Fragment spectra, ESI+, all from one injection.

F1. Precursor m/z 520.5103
46.068 78
208.205 55 C14H26N+
252.269 91 C17H34N+
256.272 69
264.268 999 C18H34N+
282.276 108
502.464 43
520.509 311 C34H66NO2+ precursor
Result: Composition C34H66NO2+; not identified further. Likely class: Sphingolipids. RT = 678 s

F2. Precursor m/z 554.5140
80.051 58
252.271 211 C17H34N+
264.270 999 C18H34N+
282.285 67
506.479 75
506.509 60
518.489 289
536.502 614 C34H66NO3+ (loss of H2O)
Result: Ion C34H68NO4+, likely [M+H]+ of C34H67NO4; structure open. Likely class: Organooxygen compounds. RT = 668 s

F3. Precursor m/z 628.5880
95.085 41 C7H11+
195.036 55
268.299 51 C18H38N+
280.301 348 C19H38N+
294.272 45
298.314 327 C19H40NO+
312.295 55
330.293 66
395.196 41
574.561 162 C38H72NO2+ (loss of 3 H2O)
592.562 449
610.574 999 C38H76NO4+ (loss of H2O)
Result: [M+H]+ of Cer 38:0;O4, C38H77NO5. RT = 705 s

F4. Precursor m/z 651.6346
100.113 87 C6H14N+
339.288 42 C21H39O3+
352.356 71 C23H46NO+
364.358 60 C24H46NO+
369.386 182 C23H49N2O+
381.382 222 C24H49N2O+
616.495 164
617.513 130
633.519 50
633.626 999 C41H81N2O2+ (loss of H2O)
634.507 44
651.636 401 C41H83N2O3+ precursor
Result: Ion C41H83N2O3+, likely [M+H]+ of C41H82N2O3; structure open. Likely class: Fatty Acyls. RT = 619 s

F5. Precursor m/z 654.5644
107.049 116 C7H7O+
121.067 92
133.066 134 C9H9O+
163.075 287 C10H11O2+
215.104 92
264.275 108
282.286 168
411.347 203 C25H47O4+
437.361 999 C27H49O4+
439.380 878 C27H51O4+
618.606 290
636.595 693
637.279 105
654.556 149
Result: Lipid: TG 36:1 (C39H72O6, [M+NH4]+). RT = 717 s

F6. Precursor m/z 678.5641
435.345 249 C27H47O4+
463.378 999 C29H51O4+
549.479 43
661.524 45
678.563 252 C41H76NO6+ precursor
Result: triacylglycerol; TG 38:3; C41H72O6; [M+NH4]+. Only the total of carbons and double bonds is known. RT = 687 s

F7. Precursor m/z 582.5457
278.288 64
306.314 70 C21H40N+
324.328 63 C21H42NO+
518.528 56 C35H68NO+ (loss of CH2O2 + H2O)
546.523 106 C36H68NO2+ (loss of 2 H2O)
564.532 999 C36H70NO3+ (loss of H2O)
582.542 343 C36H72NO4+ precursor
Result: Ion C36H72NO4+, likely [M+H]+ of C36H71NO4; structure open. RT = 681 s

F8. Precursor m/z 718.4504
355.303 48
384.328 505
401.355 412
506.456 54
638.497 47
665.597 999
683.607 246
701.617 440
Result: Unassigned. RT = 710 s

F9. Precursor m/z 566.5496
256.261 42
282.275 109
292.307 45
306.320 64
310.311 44 C20H40NO+
324.328 94 C21H42NO+
548.542 999 C36H70NO2+ (loss of H2O)
566.556 286 C36H72NO3+ precursor
Result: Ion C36H72NO3+, likely [M+H]+ of C36H71NO3; structure open. Likely class: Sphingolipids. RT = 689 s

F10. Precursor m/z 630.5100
119.087 109 C9H11+
121.099 138
163.149 97 C12H19+
201.159 143
261.221 122 C18H29O+
311.256 100
335.260 999 C21H35O3+
337.275 162 C21H37O3+
395.377 100
577.510 121
595.451 336
595.476 399 C39H63O4+ (loss of H2O + NH3)
613.475 485
630.508 932 C39H68NO5+ precursor
Result: Composition C39H68NO5+; not identified further. Likely class: Glycerolipids. RT = 623 s

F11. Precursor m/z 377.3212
69.071 418 C5H9+
81.070 145 C6H9+
83.086 143 C6H11+
109.103 79
125.134 79 C9H17+
157.100 92 C12H13+
183.118 121 C14H15+ (loss of C14H26)
211.148 96 C16H19+ (loss of C12H22)
237.165 114 C18H21+ (loss of C10H20)
251.182 236 C19H23+ (loss of C9H18)
252.188 188
253.193 137 C19H25+ (loss of C9H16)
293.218 84
377.320 999 C28H41+ precursor
Result: Ion formula probably C28H41+. RT = 611 s

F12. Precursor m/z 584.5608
264.269 52 C18H34N+
282.279 136 C18H36NO+
284.297 52 C18H38NO+
298.310 44
300.289 100 C18H38NO2+
311.252 70
313.268 107
409.389 112
548.545 166
549.485 66
566.551 999 C36H72NO3+ (loss of H2O)
584.563 579 C36H74NO4+ precursor
Result: Level 3: C36H73NO4 | [M+H]+ | Cer 36:0;O3 or isomer. (ceramide). RT = 695 s

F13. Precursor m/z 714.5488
258.241 139
259.239 97
262.251 84
276.267 600 C19H34N+
294.282 76 C19H36NO+
354.295 62
504.470 41
516.476 486
518.493 135 C34H64NO2+ (loss of C6H12O7)
534.488 519 C34H64NO3+ (loss of C6H12O6)
573.482 47
696.540 999 C40H74NO8+ (loss of H2O)
714.543 60
Result: Ion C40H76NO9+, likely [M+H]+ of C40H75NO9; structure open. Likely class: Sphingolipids. RT = 628 s

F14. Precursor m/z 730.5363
184.074 630 C5H15NO4P+
384.326 101 C26H42NO+
386.342 150 C26H44NO+
401.363 132 C24H49O4+
403.364 92
412.358 53
667.605 592
685.634 117
694.587 90
694.627 136
695.561 69
695.634 75
695.671 50
730.541 999 C40H77NO8P+ precursor
Result: Fragments are those of a phosphatidylcholine. Mass fits PC 32:2, C40H76NO8P, as [M+H]+. RT = 619 s

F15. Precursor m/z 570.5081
95.088 86
107.050 66 C7H7O+
133.066 77 C9H9O+
145.068 110
181.086 175 C10H13O3+
264.277 74
284.296 82 C18H38NO+
299.260 220 C18H35O3+
311.262 188
534.518 112
535.467 456
535.515 57
552.501 86 C34H66NO4+ (loss of H2O)
552.531 999
Result: Head-group and chain ions give diacylglycerol: DG 15:0_16:1, C34H64O5, [M+NH4]+. Double-bond positions are not determined. RT = 671 s

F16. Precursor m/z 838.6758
158.156 42 C9H20NO+
259.242 41 C19H31+
276.268 215 C19H34N+
294.277 67 C19H36NO+
628.609 45 C42H78NO2+
640.602 378 C43H78NO2+ (loss of C6H14O7)
642.615 42 C43H80NO2+ (loss of C6H12O7)
658.609 465
703.602 44 C48H79O3+ (loss of CH13NO6)
820.665 999 C49H90NO8+ (loss of H2O)
Result: Ion C49H92NO9+, likely [M+H]+ of C49H91NO9; structure open. Likely class: Sphingolipids. RT = 734 s

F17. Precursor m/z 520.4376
57.068 44
91.056 75 C7H7+
107.052 132
121.064 97 C8H9O+
135.042 103
149.062 144
149.071 48
177.056 999 C10H9O3+
205.125 84 C13H17O2+
233.116 240 C14H17O3+
253.300 94
503.298 132
Result: Ion C32H58NO4+, likely [M+NH4]+ of C32H54O4; structure open. RT = 642 s

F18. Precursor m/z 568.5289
95.086 56 C7H11+
252.269 130 C17H34N+
264.268 499 C18H34N+
266.281 147
272.264 190
278.285 841 C19H36N+
504.522 166
520.484 56
520.497 150
520.535 112
532.502 235
532.518 320
550.523 999 C35H68NO3+ (loss of H2O)
568.528 311 C35H70NO4+ precursor
Result: [M+H]+ of Cer 35:1;O3, C35H69NO4. RT = 671 s

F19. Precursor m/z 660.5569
121.100 52 C9H13+
133.085 55
159.118 72 C12H15+
185.128 52
203.184 101
269.225 93 C20H29+
287.235 88 C20H31O+
339.291 999 C21H39O3+
361.264 90
557.249 67
575.493 91
625.502 237
625.531 118
643.496 72
Result: Ion C41H74NO5+, likely [M+NH4]+ of C41H70O5; structure open. Likely class: Glycerolipids. RT = 677 s

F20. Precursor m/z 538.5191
62.062 132
281.049 142
282.278 999 C18H36NO+
283.041 244
283.068 102
283.267 102
300.290 418 C18H38NO2+
343.018 67
538.518 84 C34H68NO3+ precursor
Result: Ion C34H68NO3+, likely [M+H]+ of C34H67NO3; structure open. Likely class: Fatty Acyls. RT = 704 s.
Ranked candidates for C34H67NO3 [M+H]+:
- 2-(hexadecanoylamino)ethyl hexadecanoate, CCCCCCCCCCCCCCCC(=O)NCCOC(=O)CCCCCCCCCCCCCCC (50%)
- CCCCCCCCCCCCCCCC(=O)NCCCCCCCCCCCCCCCCCC(=O)O (in silico) (3%)
- something else (47%)

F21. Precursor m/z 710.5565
259.243 57 C19H31+
272.263 60
276.269 350 C19H34N+
294.282 45 C19H36NO+
368.318 48 C22H42NO3+
381.385 68
383.396 65
530.492 326
532.506 97 C35H66NO2+ (loss of C6H10O6)
548.512 62
647.640 321
665.645 158
665.676 59
710.560 999 C41H76NO8+ precursor
Result: Composition C41H76NO8+; not identified further. Likely class: Sphingolipids. RT = 643 s

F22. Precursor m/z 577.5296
333.292 145 C21H37N2O+
541.510 297 C36H65N2O+ (loss of 2 H2O)
559.517 999 C36H67N2O2+ (loss of H2O)
Result: Ion formula probably C36H69N2O3+. RT = 668 s.
Ranked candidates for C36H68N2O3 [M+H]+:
- 2,3-bis(2-hydroxypentadecylamino)phenol, CCCCCCCCCCCCCC(O)CNc1cccc(O)c1NCC(O)CCCCCCCCCCCCC (21%)
- something else (79%)

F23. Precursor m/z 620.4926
83.089 39
95.084 33
109.099 71
123.124 56
124.006 52 C2H6NO3S+
161.132 32 C12H17+
239.159 52
252.268 54 C17H34N+
334.241 555
352.252 435 C17H38NO4S+
584.468 255 C34H66NO4S+ (loss of 2 H2O)
602.479 578 C34H68NO5S+ (loss of H2O)
602.512 93
620.498 999 C34H70NO6S+ precursor
Result: Ion C34H70NO6S+, likely [M+H]+ of C34H69NO6S; structure open. Likely class: Fatty Acyls. RT = 668 s.
Ranked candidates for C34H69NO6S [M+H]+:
- Sulfobacin A, CC(C)CCCCCCCCCCCC(O)CC(=O)NC(CS(=O)(=O)O)C(O)CCCCCCCCCCCC(C)C (43%)
- CCCCCCCCCCCCCCCC(O)C(=O)NC(CS(=O)(=O)O)C(O)CCCCCCCCCCCCCC (17%)
- CC(C)CCCCCCCCCCCCC(O)C(=O)NC(CS(=O)(=O)O)C(O)CCCCCCCCCCCC(C)C (in silico) (5%)
- something else (35%)

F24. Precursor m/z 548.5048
79.056 42
96.083 72
123.117 48 C9H15+
133.102 80 C10H13+
259.245 107 C19H31+
264.270 70 C18H34N+
272.262 219 C16H34NO2+
276.268 999 C19H34N+
277.249 137
294.274 70
310.275 69 C19H36NO2+
368.323 203
518.496 89 C34H64NO2+ (loss of CH2O)
530.498 423 C35H64NO2+ (loss of H2O)
Result: Composition C35H66NO3+; not identified further. RT = 658 s

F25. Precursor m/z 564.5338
94.067 43 C6H8N+
147.117 61 C11H15+
259.238 51
264.268 205 C18H34N+
270.280 78 C17H36NO+
276.270 999 C19H34N+
294.259 54
294.278 211 C19H36NO+
319.291 51
361.328 108
546.524 855 C36H68NO2+ (loss of H2O)
546.551 117
Result: Composition C36H70NO3+; not identified further. Likely class: Sphingolipids. RT = 679 s

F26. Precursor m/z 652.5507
121.104 48
155.143 54 C10H19O+
181.159 87 C12H21O+
409.332 373 C25H45O4+
435.336 45
437.362 999 C27H49O4+
463.378 712 C29H51O4+ (loss of C10H23NO2)
463.416 43 C30H55O3+ (loss of C9H19NO3)
634.559 86
634.580 163
634.637 82
635.546 68
652.557 495 C39H74NO6+ precursor
Result: [M+NH4]+ of TG 36:2, C39H70O6 (rule-based lipid annotation). Sum composition; the individual chains are not resolved. RT = 685 s

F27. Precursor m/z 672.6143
133.061 170
264.270 168 C18H34N+
282.279 272 C18H36NO+
403.374 89
618.578 55 C40H76NO3+ (loss of 3 H2O)
636.597 373 C40H78NO4+ (loss of 2 H2O)
654.601 999 C40H80NO5+ (loss of H2O)
654.627 132
655.610 435
655.627 76
672.609 630 C40H82NO6+ precursor
Result: Ion formula probably C40H82NO6+. Another ion of the same compound would help confirm this. RT = 734 s

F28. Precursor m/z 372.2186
43.060 95
60.082 999 C3H10N+
73.029 227 C3H5O2+
80.052 131
89.059 205
129.056 220 C6H9O3+
133.087 223
268.005 316
327.192 612
Result: Composition C22H30NO4+; not identified further. Another ion of the same compound would help confirm this. RT = 668 s

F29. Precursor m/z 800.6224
100.112 52 C6H14N+
184.074 175
339.291 214 C21H39O3+
384.327 294 C26H42NO+
401.352 309
523.467 120
603.533 274 C39H71O4+ (loss of C6H15NO6)
621.543 84 C39H73O5+ (loss of C6H13NO5)
665.590 999
683.617 119 C42H83O6+ (loss of C3H3NO4)
701.612 440
723.667 102
800.622 470 C45H86NO10+ precursor
Result: Level 4: C45H86NO10+. RT = 684 s

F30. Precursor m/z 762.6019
184.074 345 C5H15NO4P+
384.323 73
385.332 104 C23H45O4+
386.331 64
401.356 57
402.354 107
663.587 54
666.598 81
667.603 573
685.600 104
703.622 210
717.619 56
745.367 88
762.594 999 C42H85NO8P+ precursor
Result: Lipid: PC 34:0 (C42H84NO8P, [M+H]+). Only the total of carbons and double bonds is known. RT = 690 s

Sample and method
Source given for the study: unidentified soil organisms
Instrument: TripleTOF 5600
Material: soil
Method: positive mode, TripleTOF 5600
Data set: Nitrogen deposition soil samples
